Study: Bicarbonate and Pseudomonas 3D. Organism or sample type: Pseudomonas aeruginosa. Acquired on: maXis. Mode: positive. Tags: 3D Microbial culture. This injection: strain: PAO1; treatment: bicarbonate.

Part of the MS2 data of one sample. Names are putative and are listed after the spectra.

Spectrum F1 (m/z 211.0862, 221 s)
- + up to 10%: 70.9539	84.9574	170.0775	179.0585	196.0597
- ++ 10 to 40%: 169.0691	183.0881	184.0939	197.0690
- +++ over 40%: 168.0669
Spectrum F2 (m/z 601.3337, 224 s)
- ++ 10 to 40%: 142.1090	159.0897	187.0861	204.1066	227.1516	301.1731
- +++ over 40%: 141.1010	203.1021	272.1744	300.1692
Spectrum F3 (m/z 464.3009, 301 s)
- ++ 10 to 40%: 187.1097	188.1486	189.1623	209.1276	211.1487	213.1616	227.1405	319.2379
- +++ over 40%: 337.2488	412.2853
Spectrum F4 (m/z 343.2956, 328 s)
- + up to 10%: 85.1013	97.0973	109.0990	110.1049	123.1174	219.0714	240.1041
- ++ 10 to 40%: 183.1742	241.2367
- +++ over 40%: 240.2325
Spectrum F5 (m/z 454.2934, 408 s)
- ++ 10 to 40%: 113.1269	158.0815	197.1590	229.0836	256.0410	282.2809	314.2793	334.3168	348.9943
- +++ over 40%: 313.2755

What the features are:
F1 (211.0862): C13H11N2O+; most likely C13H10N2O as [M+H]+. No structure assigned.
Structure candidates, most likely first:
  Pyocyanin, C[n+]1c2ccccc2nc2c([O-])cccc21 as [M+H]+, p=24%
  1-Methoxyphenazine, COc1cccc2nc3ccccc3nc12 as [M+H]+, p=11%
  C[n+]1c2ccccc2nc2cc(O)ccc21 as [M]+, p=4%
  none of these, p=61%
F2 (601.3337): Fragments: 300.1692 C17H22N3O2+, 272.1744 C16H22N3O+, 142.1090 C5H12N5+. C30H45N6O7+; most likely C30H44N6O7 as [M+H]+. No structure assigned. Likely class: Polypeptides.
Structure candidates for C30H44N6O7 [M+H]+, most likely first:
  CC(C)CC(N)C(=O)NC(Cc1c[nH]c2ccccc12)C(=O)NC(C(=O)N1CCCC1C(=O)NC(CO)C(=O)O)C(C)C (in silico), p=15%
  CCC(C)C(N)C(=O)NC(Cc1c[nH]c2ccccc12)C(=O)NC(C(=O)N1CCCC1C(=O)NC(CO)C(=O)O)C(C)C (in silico), p=5%
  none of these, p=80%
F3 (464.3009): No confident match or formula.
F4 (343.2956): Assigned ions: 240.2325 C15H30NO+, 183.1742 C12H23O+, 123.1174 C9H15+, 85.1013 C6H13+. Composition C19H39N2O3+; not identified further. Likely class: Carboxylic acids and derivatives.
F5 (454.2934): Level 3: LPE 16:0 | C21H44NO7P | [M+H]+.
